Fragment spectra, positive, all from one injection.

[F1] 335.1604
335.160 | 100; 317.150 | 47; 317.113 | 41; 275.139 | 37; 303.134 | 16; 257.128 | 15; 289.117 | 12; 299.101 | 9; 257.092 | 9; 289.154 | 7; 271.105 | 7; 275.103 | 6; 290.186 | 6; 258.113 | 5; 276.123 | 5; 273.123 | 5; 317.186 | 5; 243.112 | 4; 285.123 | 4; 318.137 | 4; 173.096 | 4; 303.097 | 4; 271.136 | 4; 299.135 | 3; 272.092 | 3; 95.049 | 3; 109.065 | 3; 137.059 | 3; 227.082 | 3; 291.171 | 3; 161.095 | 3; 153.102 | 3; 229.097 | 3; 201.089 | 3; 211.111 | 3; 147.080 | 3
The ion is C17H23N2O5+. Confidence 0.93. Retention 242 s.
Peaks:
  95.049 = C6H7O+
  109.065 = C7H9O+
  137.059 = C8H9O2+
  147.080 = C10H11O+
  153.102 = C8H13N2O+
  161.095 = C11H13O+
  173.096 = C12H13O+
  211.111 = C15H15O+
  229.097 = C13H13N2O2+
  243.112 = C14H15N2O2+
  257.092 = C14H13N2O3+
  257.128 = C15H17N2O2+
  258.113 = C15H16NO3+
  272.092 = C15H14NO4+
  273.123 = C15H17N2O3+
  275.103 = C14H15N2O4+
  275.139 = C15H19N2O3+
  276.123 = C15H18NO4+
  285.123 = C16H17N2O3+
  289.154 = C16H21N2O3+
  291.171 = C16H23N2O3+
  303.134 = C16H19N2O4+
  317.150 = C17H21N2O4+
  335.160 = C17H23N2O5+ (precursor)

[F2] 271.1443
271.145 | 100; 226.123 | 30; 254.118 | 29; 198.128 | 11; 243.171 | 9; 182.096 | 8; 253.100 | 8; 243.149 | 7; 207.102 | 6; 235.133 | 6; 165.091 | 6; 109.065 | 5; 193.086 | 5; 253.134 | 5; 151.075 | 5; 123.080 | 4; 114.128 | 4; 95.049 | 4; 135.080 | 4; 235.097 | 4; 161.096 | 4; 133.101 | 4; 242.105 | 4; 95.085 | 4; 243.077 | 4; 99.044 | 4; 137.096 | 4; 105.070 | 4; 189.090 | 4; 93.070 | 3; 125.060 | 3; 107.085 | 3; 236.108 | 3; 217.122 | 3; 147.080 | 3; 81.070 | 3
Best ion formula, uncertain: C16H19N2O2+. Confidence 0.87. Retention 248 s.
Peaks:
  81.070 = C6H9+
  93.070 = C7H9+
  95.049 = C6H7O+
  95.085 = C7H11+
  99.044 = C5H7O2+
  105.070 = C8H9+
  107.085 = C8H11+
  109.065 = C7H9O+
  123.080 = C8H11O+
  125.060 = C7H9O2+
  135.080 = C9H11O+
  137.096 = C9H13O+
  147.080 = C10H11O+
  151.075 = C9H11O2+
  161.096 = C11H13O+
  165.091 = C10H13O2+
  182.096 = C13H12N+
  189.090 = C12H13O2+
  198.128 = C14H16N+
  217.122 = C14H17O2+
  226.123 = C15H16NO+
  242.105 = C14H14N2O2+•
  243.149 = C15H19N2O+
  253.134 = C16H17N2O+
  254.118 = C16H16NO2+
  271.145 = C16H19N2O2+ (precursor)

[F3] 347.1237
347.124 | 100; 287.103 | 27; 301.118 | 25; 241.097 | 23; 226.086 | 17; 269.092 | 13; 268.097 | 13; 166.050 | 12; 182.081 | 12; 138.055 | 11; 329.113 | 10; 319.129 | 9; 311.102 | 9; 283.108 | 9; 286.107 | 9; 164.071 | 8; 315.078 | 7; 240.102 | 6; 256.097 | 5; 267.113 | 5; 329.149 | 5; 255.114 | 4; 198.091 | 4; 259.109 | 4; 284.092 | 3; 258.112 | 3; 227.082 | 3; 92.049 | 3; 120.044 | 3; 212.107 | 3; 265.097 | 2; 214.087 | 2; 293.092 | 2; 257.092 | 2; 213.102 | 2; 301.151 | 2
Ion C17H19N2O6+, likely [M+H]+ of C17H18N2O6; structure open. Confidence 0.81. Retention 248 s.
Peaks:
  92.049 = C6H6N+
  120.044 = C7H6NO+
  138.055 = C7H8NO2+
  164.071 = C9H10NO2+
  166.050 = C8H8NO3+
  182.081 = C9H12NO3+
  198.091 = C13H12NO+
  212.107 = C14H14NO+
  213.102 = C13H13N2O+
  226.086 = C14H12NO2+
  227.082 = C13H11N2O2+
  240.102 = C15H14NO2+
  241.097 = C14H13N2O2+
  256.097 = C15H14NO3+
  257.092 = C14H13N2O3+
  258.112 = C15H16NO3+
  259.109 = C14H15N2O3+
  265.097 = C16H13N2O2+
  267.113 = C16H15N2O2+
  268.097 = C16H14NO3+
  269.092 = C15H13N2O3+
  283.108 = C16H15N2O3+
  284.092 = C16H14NO4+
  286.107 = C16H16NO4+
  287.103 = C15H15N2O4+
  293.092 = C17H13N2O3+
  301.118 = C16H17N2O4+
  311.102 = C17H15N2O4+
  319.129 = C16H19N2O5+
  329.113 = C17H17N2O5+
  347.124 = C17H19N2O6+ (precursor)

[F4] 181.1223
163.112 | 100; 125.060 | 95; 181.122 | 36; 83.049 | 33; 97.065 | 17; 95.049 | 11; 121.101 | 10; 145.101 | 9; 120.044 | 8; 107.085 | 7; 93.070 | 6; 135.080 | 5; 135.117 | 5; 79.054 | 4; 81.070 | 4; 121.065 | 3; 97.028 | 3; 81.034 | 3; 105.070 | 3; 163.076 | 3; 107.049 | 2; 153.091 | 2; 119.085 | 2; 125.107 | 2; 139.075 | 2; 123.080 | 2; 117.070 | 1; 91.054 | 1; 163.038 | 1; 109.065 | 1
Ion C11H17O2+, likely [M+H]+ of C11H16O2; structure open. Confidence 0.95. Retention 250 s.
Candidates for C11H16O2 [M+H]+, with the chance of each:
  3-methyl-1-(7-oxabicyclo[2.2.1]heptan-2-yl)but-2-en-1-one, CC(C)=CC(=O)C1CC2CCC1O2 (10%)
  2,2-dimethyl-5,6,7,8-tetrahydro-3H-chromen-4-one, CC1(C)CC(=O)C2=C(CCCC2)O1 (6%)
  CC(C)=CC(=O)CC1CCCC1=O (in silico) (3%)
  none of these (81%)
Peaks:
  79.054 = C6H7+
  83.049 = C5H7O+
  93.070 = C7H9+
  95.049 = C6H7O+
  97.065 = C6H9O+
  107.085 = C8H11+
  125.060 = C7H9O2+
  135.080 = C9H11O+
  135.117 = C10H15+
  145.101 = C11H13+
  163.112 = C11H15O+
  181.122 = C11H17O2+ (precursor)

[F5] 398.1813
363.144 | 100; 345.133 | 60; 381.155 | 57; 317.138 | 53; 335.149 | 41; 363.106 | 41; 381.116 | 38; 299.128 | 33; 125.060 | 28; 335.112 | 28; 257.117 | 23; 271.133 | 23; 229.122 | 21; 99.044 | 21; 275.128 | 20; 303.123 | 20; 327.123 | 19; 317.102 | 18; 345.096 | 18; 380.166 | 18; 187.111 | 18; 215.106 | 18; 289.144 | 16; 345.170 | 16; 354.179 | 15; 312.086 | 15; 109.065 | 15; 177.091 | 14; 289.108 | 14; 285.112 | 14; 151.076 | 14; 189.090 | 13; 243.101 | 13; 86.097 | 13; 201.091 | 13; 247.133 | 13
Ion C19H28NO8+, likely [M+NH4]+ of C19H24O8; structure open. Confidence 0.96. Retention 252 s.
Peaks:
  99.044 = C5H7O2+
  109.065 = C7H9O+
  125.060 = C7H9O2+
  151.076 = C9H11O2+
  177.091 = C11H13O2+
  187.111 = C13H15O+
  189.090 = C12H13O2+
  201.091 = C13H13O2+
  215.106 = C14H15O2+
  229.122 = C15H17O2+
  247.133 = C15H19O3+
  257.117 = C16H17O3+
  271.133 = C17H19O3+
  275.128 = C16H19O4+
  285.112 = C17H17O4+
  289.108 = C16H17O5+
  289.144 = C17H21O4+
  299.128 = C18H19O4+
  303.123 = C17H19O5+
  317.102 = C17H17O6+
  317.138 = C18H21O5+
  327.123 = C19H19O5+
  335.112 = C17H19O7+
  335.149 = C18H23O6+
  345.133 = C19H21O6+
  363.144 = C19H23O7+
  381.155 = C19H25O8+

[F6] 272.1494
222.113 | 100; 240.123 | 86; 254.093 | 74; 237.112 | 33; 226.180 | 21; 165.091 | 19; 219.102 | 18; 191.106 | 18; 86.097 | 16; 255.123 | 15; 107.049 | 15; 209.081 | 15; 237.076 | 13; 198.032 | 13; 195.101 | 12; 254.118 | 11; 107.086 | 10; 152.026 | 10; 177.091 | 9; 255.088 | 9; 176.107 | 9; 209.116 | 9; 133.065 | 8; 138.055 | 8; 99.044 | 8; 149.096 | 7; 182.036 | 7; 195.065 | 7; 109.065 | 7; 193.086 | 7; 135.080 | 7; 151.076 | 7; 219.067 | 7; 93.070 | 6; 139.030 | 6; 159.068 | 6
The ion is C13H22NO5+. Confidence 1.00. Retention 254 s.
Peaks:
  86.097 = C5H12N+
  93.070 = C7H9+
  99.044 = C5H7O2+
  107.049 = C7H7O+
  107.086 = C8H11+
  109.065 = C7H9O+
  133.065 = C9H9O+
  135.080 = C9H11O+
  138.055 = C7H8NO2+
  149.096 = C10H13O+
  151.076 = C9H11O2+
  165.091 = C10H13O2+
  176.107 = C11H14NO+
  177.091 = C11H13O2+
  191.106 = C12H15O2+
  193.086 = C11H13O3+
  195.065 = C10H11O4+
  195.101 = C11H15O3+
  209.081 = C11H13O4+
  209.116 = C12H17O3+
  219.102 = C13H15O3+
  222.113 = C12H16NO3+
  237.112 = C13H17O4+
  240.123 = C12H18NO4+
  255.123 = C13H19O5+

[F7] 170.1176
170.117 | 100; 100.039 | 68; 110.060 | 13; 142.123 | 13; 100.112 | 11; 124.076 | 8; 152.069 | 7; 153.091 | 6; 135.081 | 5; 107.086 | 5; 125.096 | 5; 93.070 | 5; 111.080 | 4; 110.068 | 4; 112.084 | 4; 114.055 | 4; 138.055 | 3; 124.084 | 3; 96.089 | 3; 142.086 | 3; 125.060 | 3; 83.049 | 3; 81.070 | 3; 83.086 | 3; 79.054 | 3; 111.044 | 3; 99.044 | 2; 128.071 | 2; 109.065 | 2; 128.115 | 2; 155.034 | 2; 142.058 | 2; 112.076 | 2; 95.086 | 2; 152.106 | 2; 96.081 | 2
The ion is C9H16NO2+. Confidence 0.99. Retention 255 s.
Peaks:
  81.070 = C6H9+
  83.049 = C5H7O+
  83.086 = C6H11+
  93.070 = C7H9+
  100.039 = C4H6NO2+
  100.112 = C6H14N+
  107.086 = C8H11+
  110.060 = C6H8NO+
  111.080 = C7H11O+
  114.055 = C5H8NO2+
  124.076 = C7H10NO+
  125.060 = C7H9O2+
  125.096 = C8H13O+
  135.081 = C9H11O+
  142.086 = C7H12NO2+
  142.123 = C8H16NO+
  153.091 = C9H13O2+
  170.117 = C9H16NO2+ (precursor)

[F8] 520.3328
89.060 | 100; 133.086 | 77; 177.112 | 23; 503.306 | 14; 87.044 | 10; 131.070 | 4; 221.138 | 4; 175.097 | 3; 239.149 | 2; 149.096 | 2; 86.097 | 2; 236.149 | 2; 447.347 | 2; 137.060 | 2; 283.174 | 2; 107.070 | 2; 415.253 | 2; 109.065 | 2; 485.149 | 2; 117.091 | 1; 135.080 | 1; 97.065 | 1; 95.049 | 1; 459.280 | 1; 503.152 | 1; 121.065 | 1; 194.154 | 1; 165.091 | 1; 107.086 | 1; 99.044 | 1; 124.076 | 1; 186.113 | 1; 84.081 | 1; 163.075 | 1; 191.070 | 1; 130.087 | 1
Tentative: undecaethylene glycol (C22H46O12, [M+NH4]+), OCCOCCOCCOCCOCCOCCOCCOCCOCCOCCOCCO, or a close isomer. Compound class: Organic oxygen compounds / Organooxygen compounds. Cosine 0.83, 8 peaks. Retention 258 s.
Peaks:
  87.044 = C4H7O2+
  89.060 = C4H9O2+
  131.070 = C6H11O3+
  175.097 = C8H15O4+
  177.112 = C8H17O4+
  221.138 = C10H21O5+
  503.306 = C22H47O12+

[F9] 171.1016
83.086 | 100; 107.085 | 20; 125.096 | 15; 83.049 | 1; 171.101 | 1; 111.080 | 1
The ion is C9H15O3+. Likely class: Lactones. Confidence 1.00. Retention 259 s.
Peaks:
  83.086 = C6H11+
  107.085 = C8H11+
  125.096 = C8H13O+
  171.101 = C9H15O3+ (precursor)

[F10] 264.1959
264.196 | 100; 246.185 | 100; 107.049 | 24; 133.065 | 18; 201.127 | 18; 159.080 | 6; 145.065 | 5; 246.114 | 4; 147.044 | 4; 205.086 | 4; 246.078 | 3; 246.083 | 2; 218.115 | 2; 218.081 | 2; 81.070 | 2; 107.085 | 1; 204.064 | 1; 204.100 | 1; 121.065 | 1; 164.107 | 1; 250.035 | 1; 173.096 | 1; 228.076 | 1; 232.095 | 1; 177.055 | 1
C16H25NO2, [M+H]+: Desvenlafaxine or an isomer (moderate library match). CN(C)CC(c1ccc(O)cc1)C1(O)CCCCC1. (Organooxygen compounds). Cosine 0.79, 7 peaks. Retention 260 s.
Peaks:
  121.065 = C8H9O+
  133.065 = C9H9O+
  145.065 = C10H9O+
  164.107 = C10H14NO+
  201.127 = C14H17O+
  246.185 = C16H24NO+
  264.196 = C16H26NO2+ (precursor)

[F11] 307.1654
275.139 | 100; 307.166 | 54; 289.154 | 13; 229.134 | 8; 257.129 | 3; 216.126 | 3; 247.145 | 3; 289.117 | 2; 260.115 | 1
Ion C16H23N2O4+, likely [M+H]+ of C16H22N2O4; structure open. Confidence 0.76. Retention 260 s.
Peaks:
  229.134 = C14H17N2O+
  275.139 = C15H19N2O3+
  289.154 = C16H21N2O3+
  307.166 = C16H23N2O4+ (precursor)

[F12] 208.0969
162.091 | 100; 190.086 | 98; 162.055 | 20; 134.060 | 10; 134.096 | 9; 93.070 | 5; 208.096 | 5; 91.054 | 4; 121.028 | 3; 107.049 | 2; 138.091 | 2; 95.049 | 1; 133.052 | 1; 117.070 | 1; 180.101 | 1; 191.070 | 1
Ion C11H14NO3+, likely [M+H]+ of C11H13NO3; structure open. Confidence 0.87. Retention 261 s.
Peaks:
  91.054 = C7H7+
  93.070 = C7H9+
  134.060 = C8H8NO+
  134.096 = C9H12N+
  162.055 = C9H8NO2+
  162.091 = C10H12NO+
  190.086 = C11H12NO2+
  208.096 = C11H14NO3+ (precursor)

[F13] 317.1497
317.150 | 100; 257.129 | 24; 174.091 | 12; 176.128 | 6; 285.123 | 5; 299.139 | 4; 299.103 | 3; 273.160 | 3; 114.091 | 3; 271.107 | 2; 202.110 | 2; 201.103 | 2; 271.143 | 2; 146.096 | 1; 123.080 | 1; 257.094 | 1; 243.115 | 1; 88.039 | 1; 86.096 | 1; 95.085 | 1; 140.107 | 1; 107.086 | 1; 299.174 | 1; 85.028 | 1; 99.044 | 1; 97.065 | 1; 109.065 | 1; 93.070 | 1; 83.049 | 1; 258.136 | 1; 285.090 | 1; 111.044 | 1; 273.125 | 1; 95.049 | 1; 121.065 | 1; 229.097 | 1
The ion is C17H21N2O4+. Confidence 0.95. Retention 261 s.
Peaks:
  114.091 = C6H12NO+
  123.080 = C8H11O+
  146.096 = C10H12N+
  174.091 = C11H12NO+
  257.129 = C15H17N2O2+
  271.107 = C15H15N2O3+
  271.143 = C16H19N2O2+
  273.160 = C16H21N2O2+
  285.123 = C16H17N2O3+
  299.139 = C17H19N2O3+
  317.150 = C17H21N2O4+ (precursor)

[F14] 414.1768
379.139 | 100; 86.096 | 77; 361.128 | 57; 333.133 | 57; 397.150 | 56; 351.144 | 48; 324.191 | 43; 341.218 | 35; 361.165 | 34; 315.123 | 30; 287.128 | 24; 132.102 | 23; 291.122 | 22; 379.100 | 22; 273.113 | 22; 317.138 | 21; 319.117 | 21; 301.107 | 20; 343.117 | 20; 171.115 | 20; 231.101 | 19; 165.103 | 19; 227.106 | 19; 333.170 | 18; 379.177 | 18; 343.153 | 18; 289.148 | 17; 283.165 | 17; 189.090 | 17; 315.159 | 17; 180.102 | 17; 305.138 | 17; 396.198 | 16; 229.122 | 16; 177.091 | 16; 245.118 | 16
The ion is C19H28NO9+. Confidence 0.98. Retention 263 s.
Peaks:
  177.091 = C11H13O2+
  180.102 = C10H14NO2+
  189.090 = C12H13O2+
  227.106 = C15H15O2+
  229.122 = C15H17O2+
  231.101 = C14H15O3+
  245.118 = C15H17O3+
  273.113 = C16H17O4+
  287.128 = C17H19O4+
  291.122 = C16H19O5+
  301.107 = C17H17O5+
  305.138 = C17H21O5+
  315.123 = C18H19O5+
  317.138 = C18H21O5+
  319.117 = C17H19O6+
  333.133 = C18H21O6+
  343.117 = C19H19O6+
  351.144 = C18H23O7+
  361.128 = C19H21O7+
  379.139 = C19H23O8+
  397.150 = C19H25O9+

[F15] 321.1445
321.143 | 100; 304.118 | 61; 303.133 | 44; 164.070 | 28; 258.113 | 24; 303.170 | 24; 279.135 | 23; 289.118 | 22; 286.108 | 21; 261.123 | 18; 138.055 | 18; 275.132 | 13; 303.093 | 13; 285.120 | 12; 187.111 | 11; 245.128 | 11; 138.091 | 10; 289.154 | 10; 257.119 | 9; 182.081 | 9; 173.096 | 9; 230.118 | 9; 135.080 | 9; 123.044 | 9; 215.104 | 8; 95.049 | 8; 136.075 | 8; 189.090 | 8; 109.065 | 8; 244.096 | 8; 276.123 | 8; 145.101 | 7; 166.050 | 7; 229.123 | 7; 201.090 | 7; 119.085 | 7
The ion is C16H21N2O5+. Confidence 0.98. Retention 264 s.
Peaks:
  95.049 = C6H7O+
  109.065 = C7H9O+
  119.085 = C9H11+
  123.044 = C7H7O2+
  135.080 = C9H11O+
  136.075 = C8H10NO+
  138.055 = C7H8NO2+
  138.091 = C8H12NO+
  145.101 = C11H13+
  164.070 = C9H10NO2+
  166.050 = C8H8NO3+
  173.096 = C12H13O+
  182.081 = C9H12NO3+
  187.111 = C13H15O+
  229.123 = C15H17O2+
  230.118 = C14H16NO2+
  244.096 = C14H14NO3+
  245.128 = C14H17N2O2+
  258.113 = C15H16NO3+
  261.123 = C14H17N2O3+
  276.123 = C15H18NO4+
  279.135 = C14H19N2O4+
  286.108 = C16H16NO4+
  289.118 = C15H17N2O4+
  303.133 = C16H19N2O4+
  304.118 = C16H18NO5+
  321.143 = C16H21N2O5+ (precursor)

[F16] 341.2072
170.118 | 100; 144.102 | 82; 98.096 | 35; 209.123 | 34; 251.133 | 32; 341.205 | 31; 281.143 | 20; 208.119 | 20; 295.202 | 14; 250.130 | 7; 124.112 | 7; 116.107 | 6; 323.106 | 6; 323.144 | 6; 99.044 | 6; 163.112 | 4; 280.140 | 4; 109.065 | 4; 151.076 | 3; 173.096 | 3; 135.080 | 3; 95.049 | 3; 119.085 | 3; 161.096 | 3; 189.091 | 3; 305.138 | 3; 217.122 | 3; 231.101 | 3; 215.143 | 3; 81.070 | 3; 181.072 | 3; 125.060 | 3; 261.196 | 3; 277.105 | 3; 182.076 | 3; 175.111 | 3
[M+H]+ of C17H28N2O5: Perindoprilat, CCCC(NC(C)C(=O)N1C(C(=O)O)CC2CCCCC21)C(=O)O, or an isomer much like it. Likely class: Carboxylic acids and derivatives. Confidence 0.92. Retention 264 s.
Candidates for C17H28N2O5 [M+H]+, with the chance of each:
  Perindoprilat, CCCC(NC(C)C(=O)N1C(C(=O)O)CC2CCCCC21)C(=O)O (92%)
  none of these (8%)
Peaks:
  98.096 = C6H12N+
  99.044 = C5H7O2+
  116.107 = C6H14NO+
  124.112 = C8H14N+
  144.102 = C7H14NO2+
  163.112 = C11H15O+
  170.118 = C9H16NO2+
  295.202 = C16H27N2O3+
  341.205 = C17H29N2O5+ (precursor)

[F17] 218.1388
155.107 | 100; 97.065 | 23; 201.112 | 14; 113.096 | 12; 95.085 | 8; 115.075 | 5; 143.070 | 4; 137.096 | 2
The ion is C10H20NO4+. Confidence 1.00. Retention 264 s.
Peaks:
  95.085 = C7H11+
  97.065 = C6H9O+
  113.096 = C7H13O+
  115.075 = C6H11O2+
  143.070 = C7H11O3+
  155.107 = C9H15O2+
  201.112 = C10H17O4+

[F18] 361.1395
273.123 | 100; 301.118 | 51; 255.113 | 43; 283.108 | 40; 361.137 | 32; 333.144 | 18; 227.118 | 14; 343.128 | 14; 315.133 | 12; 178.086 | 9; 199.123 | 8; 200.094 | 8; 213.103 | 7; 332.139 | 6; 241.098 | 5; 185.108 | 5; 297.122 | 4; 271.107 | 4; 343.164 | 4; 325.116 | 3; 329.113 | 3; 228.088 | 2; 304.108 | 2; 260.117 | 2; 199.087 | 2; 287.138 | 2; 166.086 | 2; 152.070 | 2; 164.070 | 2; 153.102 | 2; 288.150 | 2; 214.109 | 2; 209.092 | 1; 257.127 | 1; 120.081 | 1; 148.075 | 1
Ion C18H21N2O6+, likely [M+H]+ of C18H20N2O6; structure open. Confidence 0.96. Retention 268 s.
Candidates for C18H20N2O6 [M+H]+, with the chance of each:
  CC1=C(CCC(=O)O)C(=Cc2[nH]c(C=O)c(C)c2CCC(=O)O)NC1=O (in silico) (9%)
  Cc1c(-c2[nH]c(C=O)c(CCC(=O)O)c2C)[nH]c(C=O)c1CCC(=O)O (in silico) (3%)
  Cc1c(C=O)[nH]c(-c2[nH]c(C=O)c(C)c2CCC(=O)O)c1CCC(=O)O (in silico) (3%)
  none of these (85%)
Peaks:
  178.086 = C10H12NO2+
  185.108 = C12H13N2+
  199.123 = C13H15N2+
  213.103 = C13H13N2O+
  227.118 = C14H15N2O+
  241.098 = C14H13N2O2+
  255.113 = C15H15N2O2+
  273.123 = C15H17N2O3+
  283.108 = C16H15N2O3+
  301.118 = C16H17N2O4+
  315.133 = C17H19N2O4+
  333.144 = C17H21N2O5+
  343.128 = C18H19N2O5+
  361.137 = C18H21N2O6+ (precursor)

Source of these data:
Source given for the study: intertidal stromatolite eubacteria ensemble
Acquired on: Q Exactive
Material: pool water (dissolved organic matter)
Site: S8
Method: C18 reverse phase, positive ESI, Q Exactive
Extract: methanol (100%)
Setting: stromatolite barrage pool
Title: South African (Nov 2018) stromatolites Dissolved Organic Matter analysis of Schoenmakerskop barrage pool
